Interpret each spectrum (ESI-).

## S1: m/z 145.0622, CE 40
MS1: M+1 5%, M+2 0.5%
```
(58.0300,14) <C2H4NO- loss of C3H5NO2>
(67.0304,9) <C3H3N2- loss of C2H6O3>
(71.0141,7) <C3H3O2- loss of C2H6N2O>
(72.0093,8) <C2H2NO2- loss of C3H7NO>
(74.0249,24) <C2H4NO2- glycinate>
(82.0300,13) <C4H4NO- loss of CH5NO2>
(84.0457,46) <C4H6NO- loss of CH3NO2>
(86.0250,7) <C3H4NO2- loss of C2H5NO>
(98.0248,5) <C4H4NO2- loss of CH5NO>
(99.0566,7) <C4H7N2O- loss of CH2O2>
(101.0722,16) <C4H9N2O- loss of CO2>
(102.0564,83) <C4H8NO2- loss of HNCO>
(107.0255,5)
(109.0409,41) <C5H5N2O- loss of 2 H2O>
(125.0360,18)
(127.0516,100) <C5H7N2O2- loss of H2O>
(128.0357,78) <C5H6NO3- loss of NH3>
(145.0622,56) <precursor>
```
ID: [M-H]-, C5H10N2O3, C(N)(CCC(N)=O)C(=O)O, Glutamine [level 2]. Eluted at 74 s.

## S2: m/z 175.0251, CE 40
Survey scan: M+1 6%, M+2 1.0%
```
(57.0346,1) <C3H5O->
(59.0140,27) <C2H3O2->
(71.0140,38) <C3H3O2->
(72.9932,4) <C2HO3->
(73.0297,3) <C3H5O2->
(83.0142,2) <C4H3O2- loss of C2H4O4>
(85.0299,3) <C4H5O2- loss of C2H2O4>
(87.0090,84) <C3H3O3- loss of C3H4O3>
(88.0409,2)
(89.0439,2)
(112.9885,3) <C4HO4- loss of C2H6O2>
(113.0251,1) <C5H5O3- loss of CH2O3>
(115.0040,100) <C4H3O4- loss of C2H4O2>
(115.0243,2)
(116.0073,1)
(175.0251,26) <precursor>
```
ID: Neutral formula C6H8O6 ([M-H]-); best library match Ascorbic acid, SMILES O=C1OC(C(O)CO)C(O)=C1O. The isomer OCC(O)c1oc(O)c(O)c1O fits about as well. Eluted at 74 s.

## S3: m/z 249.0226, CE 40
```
(59.0140,4) <C2H3O2->
(71.0138,26) <C3H3O2->
(79.9577,11)
(89.0249,12) <C3H5O3->
(90.9240,4)
(107.9268,3)
(115.0210,23)
(124.0077,100) <C2H6NO3S->
(129.0198,4)
(129.9001,3)
(143.9850,3)
(144.9585,7)
(159.0474,3)
(167.0445,14)
(168.0287,12)
(185.1273,3)
(205.9639,5)
```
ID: The ion is C4H13N2O6S2-. (p = 0.92). Eluted at 75 s.

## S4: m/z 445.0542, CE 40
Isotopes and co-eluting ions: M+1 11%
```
(78.9593,100) <O3P->
(79.9572,3)
(89.0247,22)
(96.9698,13) <H2O4P->
(96.9766,3)
(124.0077,78)
(145.0617,4)
(150.1246,3)
(154.0111,4)
(158.9255,13)
(201.9680,12) <C2H6NO6P2->
(216.7718,4)
(265.0489,4)
(272.9573,4) <C5H7O9P2->
(322.0438,6)
(380.0228,3)
(383.9997,11)
(445.0538,55) <precursor>
```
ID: [M-H]- of C11H20N4O11P2. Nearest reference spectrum Cdp-ethanolamine, NCCOP(=O)(O)OP(=O)(O)OCC1OC(n2ccc(N)nc2=O)C(O)C1O; the fit is partial, so an isomer is as likely. Eluted at 76 s.

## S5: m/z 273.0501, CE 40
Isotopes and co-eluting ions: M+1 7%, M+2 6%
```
(74.0248,2)
(78.9591,3)
(84.0456,3)
(88.0407,2)
(89.0247,27) <C3H5O3->
(101.0724,2)
(104.0357,1)
(109.0408,5) <C5H5N2O->
(124.0077,5)
(125.0357,3)
(126.0034,4)
(127.0517,19) <C5H7N2O2->
(128.0357,8) <C5H6NO3->
(132.0304,1)
(145.0285,1)
(145.0622,100) <C5H9N2O3->
(145.0994,1)
(146.0462,2)
```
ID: Level 4: C6H15N2O8P | [M-H]-. Eluted at 76 s.

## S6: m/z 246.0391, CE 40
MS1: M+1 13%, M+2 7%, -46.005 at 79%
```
(71.0141,2)
(72.0093,23) <C2H2NO2->
(74.0250,17) <C2H4NO2->
(78.9592,3)
(84.9136,2)
(89.0247,42) <C3H5O3->
(114.0254,4)
(115.0214,3)
(118.0513,100) <C4H8NO3->
(124.0077,4)
(135.0305,3)
(145.0628,2)
(186.0465,5)
(187.0426,3)
(222.9933,2)
(246.0417,3) <precursor>
```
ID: Level 4: C5H13NO8P-. Eluted at 77 s.

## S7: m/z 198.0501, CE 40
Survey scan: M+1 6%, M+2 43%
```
(87.0090,6) <C3H3O3->
(88.0406,100) <C3H6NO2->
(89.0246,2)
(96.9700,1)
(112.0517,3)
(114.0564,2)
(124.0076,1)
(130.0625,19) <C4H8N3O2- loss of CHNaO2>
(156.0286,2)
```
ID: Ion C5H9N3NaO4-, likely [M-H+HCOONa]- of C4H9N3O2; structure open. Another ion of the same compound would help confirm this. (p = 0.92). Eluted at 79 s.

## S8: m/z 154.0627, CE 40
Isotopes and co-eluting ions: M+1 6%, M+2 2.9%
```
(66.0352,1)
(67.0303,5) <C3H3N2- loss of C3H5NO2>
(71.0141,2)
(72.0094,9) <C2H2NO2- loss of C4H6N2>
(78.9591,1)
(80.0382,8) <C4H4N2-•>
(81.0461,10) <C4H5N2- (*Cc1c[nH]cn1)>
(82.0299,2)
(93.0461,69) <C5H5N2- loss of CH3NO2>
(108.0570,10) <C5H6N3- loss of CH2O2>
(109.0411,5) <C5H5N2O- loss of CH3NO>
(110.0727,18) <C5H8N3- loss of CO2>
(118.0415,3) <C6H4N3- loss of 2 H2O>
(136.0516,6) <C6H6N3O- loss of H2O>
(137.0360,45) <C6H5N2O2- loss of NH3>
(154.0627,100) <precursor>
```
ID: Putatively histidine (C6H9N3O2, [M-H]-): C(=O)(O)C(N)Cc1c[nH]cn1. Eluted at 79 s.

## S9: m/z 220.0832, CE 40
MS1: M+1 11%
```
(59.0139,100) <C2H3O2->
(90.0499,28)
(90.9333,24)
(100.0404,31) <C4H6NO2->
(174.9540,25)
```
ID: Ion C8H14NO6-, likely [M-H]- of C8H15NO6; structure open. (p = 0.93). Eluted at 81 s.
Chance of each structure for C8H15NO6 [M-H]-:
- N-Acetyl-D-Mannosamine, CC(=O)NC(C=O)C(O)C(O)C(O)CO: 0.30
- N-acetylglucosamine, CC(=O)NC1C(O)OC(CO)C(O)C1O: 0.05
- CC(=O)NC(C(=O)CO)C(O)C(O)CO: 0.03
- other: 0.62

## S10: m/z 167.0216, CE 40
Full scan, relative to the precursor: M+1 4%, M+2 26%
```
(62.0043,1)
(65.9873,1)
(69.0096,8) <C2HN2O- loss of C3H2N2O2>
(71.0139,2)
(78.9592,4)
(79.9574,1)
(96.0205,13) <C3H2N3O- loss of C2HNO2>
(97.0047,3) <C3HN2O2- loss of C2H2N2O>
(99.0089,2)
(100.0406,1)
(107.8951,1)
(113.1463,1)
(121.9675,1)
(124.0156,70) <C4H2N3O2- loss of HNCO>
(125.0182,1)
(142.0261,4)
(152.0110,1)
(167.0215,100) <precursor>
```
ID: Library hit: Uric acid; C5H4N4O3; [M-H]-; O=c1[nH]c(=O)c2[nH]c(=O)[nH]c2[nH]1. Eluted at 83 s.

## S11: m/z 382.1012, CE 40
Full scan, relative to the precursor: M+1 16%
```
(71.0140,11) <C3H3O2->
(78.9851,3)
(115.0042,14) <C4H3O4- (*C(CC(=O)O)C(=O)O)>
(134.0476,100) <C5H4N5- deprotonated adenine>
(162.0787,9) <C7H8N5->
(206.0686,32) <C8H8N5O2->
(250.0596,6) <C9H8N5O4- (*n1cnc2c(NC(CC(=O)O)C(=O)O)ncnc21)>
(266.0882,4)
(302.2907,3)
(382.1023,34) <precursor>
```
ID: Putatively S-N6-succinyladenosine (C14H17N5O8, [M-H]-): O=C(O)CC(Nc1ncnc2c1ncn2C1OC(CO)C(O)C1O)C(=O)O. Eluted at 84 s.

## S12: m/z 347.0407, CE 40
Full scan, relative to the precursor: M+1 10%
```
(78.9592,100) <O3P- metaphosphate>
(96.9702,35) <H2O4P- dihydrogen phosphate>
(129.0266,8)
(135.0315,25) <C5H3N4O- (*n1cnc2c(=O)nc[nH]c21)>
(211.0037,9) <C6H4N4O3P->
(248.9376,11)
(344.1842,9)
(347.0395,47) <precursor>
```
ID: Inosine-5'-monophosphate, O=c1nc[nH]c2c1ncn2C1OC(COP(=O)(O)O)C(O)C1O; C10H13N4O8P, [M-H]-. No standard was run. (p = 0.90). Eluted at 84 s.
Chance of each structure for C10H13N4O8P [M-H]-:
- Inosine-5'-monophosphate, O=c1nc[nH]c2c1ncn2C1OC(COP(=O)(O)O)C(O)C1O: 0.90
- other: 0.10

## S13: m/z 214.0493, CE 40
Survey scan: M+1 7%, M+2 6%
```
(59.0140,4)
(78.9592,14) <O3P->
(88.0406,9) <C3H6NO2->
(89.0245,1)
(116.0720,100) <C5H10NO2- loss of H3PO4>
(116.9290,4)
(117.0757,1)
(130.0629,2)
(136.9004,1)
(169.9190,3)
```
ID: Ion C5H13NO6P-, likely [M+HCOO]- of C4H12NO4P; structure open. Likely class: Organic phosphoric acids and derivatives. Another ion of the same compound would help confirm this. (p = 0.91). Eluted at 84 s.

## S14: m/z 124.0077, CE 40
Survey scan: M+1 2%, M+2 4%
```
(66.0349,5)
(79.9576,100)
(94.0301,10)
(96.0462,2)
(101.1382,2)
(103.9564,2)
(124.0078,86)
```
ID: Taurine, NCCS(=O)(=O)O; C2H7NO3S, [M-H]-. No standard was run. (p = 0.95). Eluted at 85 s.
Chance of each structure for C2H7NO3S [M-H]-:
- Taurine, NCCS(=O)(=O)O: 0.95
- other: 0.05

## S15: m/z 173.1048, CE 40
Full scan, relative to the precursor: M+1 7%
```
(71.0140,9) <C3H3O2->
(88.0406,2)
(99.0088,3)
(114.0563,2)
(124.9881,3)
(131.0830,100) <C5H11N2O2- loss of CH2N2>
(131.1108,1)
(132.0863,1)
(142.9988,5)
(154.9475,5)
(156.0778,2)
(173.1052,6) <precursor>
```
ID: The ion is C6H13N4O2-. (p = 1.00). Eluted at 87 s.

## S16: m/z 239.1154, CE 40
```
(59.0140,100) <C2H3O2->
(60.0175,2)
(61.0181,2)
(81.0460,4) <C4H5N2->
(93.0467,3)
(101.0724,2)
(102.0565,3)
(108.0568,2)
(110.0726,43) <C5H8N3->
(137.0359,2)
(141.0174,10) <C4H3N3O3-•>
(141.0672,2)
(152.9330,3)
(154.0626,33) <C6H8N3O2- loss of C4H7NO>
(177.1141,2)
(195.1265,2)
(211.9466,3)
(239.1150,22) <precursor>
```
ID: Ion C10H15N4O3-, likely [M-H]- of C10H16N4O3; structure open. (p = 1.00). Eluted at 91 s.
Chance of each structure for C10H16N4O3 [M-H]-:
- Homocarnosine, NCCCC(=O)NC(Cc1cnc[nH]1)C(=O)O: 0.24
- 2-(2-aminobutanoylamino)-3-(1H-imidazol-5-yl)propanoic acid, CCC(N)C(=O)NC(Cc1cnc[nH]1)C(=O)O: 0.03
- other: 0.73

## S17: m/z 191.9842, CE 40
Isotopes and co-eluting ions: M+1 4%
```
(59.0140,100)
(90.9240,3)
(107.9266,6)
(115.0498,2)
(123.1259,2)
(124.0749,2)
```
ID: Unknown. Eluted at 96 s.

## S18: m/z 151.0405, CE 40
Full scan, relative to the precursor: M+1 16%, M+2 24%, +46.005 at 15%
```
(59.0138,22) <C2H3O2- loss of C6H4O>
(71.0255,11)
(77.0499,13)
(95.0142,12) <C5H3O2- loss of C3H4O>
(123.0448,14) <C7H7O2- loss of CO>
(136.0171,100) <C7H4O3-•>
(151.0403,33) <precursor>
```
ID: Ion C8H7O3-, likely [M-H]- of C8H8O3; structure open. (p = 0.94). Eluted at 98 s.
Chance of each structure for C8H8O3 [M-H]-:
- Methyl salicylate, COC(=O)c1ccccc1O: 0.11
- 2-hydroxy-4-methoxybenzaldehyde, COc1ccc(C=O)c(O)c1: 0.06
- other: 0.83

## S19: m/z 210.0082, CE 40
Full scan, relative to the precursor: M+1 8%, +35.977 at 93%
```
(79.9577,22)
(80.9655,23) <HO3S->
(149.9870,35) <C3H4NO4S- loss of C2H4O2>
(210.0084,100) <precursor>
```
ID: The ion is C5H8NO6S-. (p = 0.96). Eluted at 104 s.

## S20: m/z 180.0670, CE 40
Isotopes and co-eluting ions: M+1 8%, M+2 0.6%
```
(72.0093,29) <C2H2NO2->
(74.0250,3) <C2H4NO2- glycinate>
(93.0348,22) <C6H5O- (*c1ccc(O)cc1)>
(106.0428,3)
(107.0505,3) <C7H7O- (*Cc1ccc(O)cc1)>
(108.0225,1)
(119.0290,1)
(119.0505,66) <C8H7O- loss of CH3NO2>
(120.0537,1)
(134.0612,3) <C8H8NO- loss of CH2O2>
(135.0454,1)
(162.0560,1) <C9H8NO2- loss of H2O>
(163.0066,1)
(163.0405,85) <C9H7O3- loss of NH3>
(164.0433,2)
(180.0669,100) <precursor>
```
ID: Level 2: Tyrosine | C9H11NO3 | [M-H]- | NC(Cc1ccc(O)cc1)C(=O)O. Eluted at 119 s.

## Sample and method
Acquired on: Thermo Q Exactive HF hybrid Orbitrap
Run type: pooled QC
Run details: chromatography: Reversed phase; Thermo Hypersil GOLD aQ (100 x 2.1mm,1.9um); material: Brain cortex
Title: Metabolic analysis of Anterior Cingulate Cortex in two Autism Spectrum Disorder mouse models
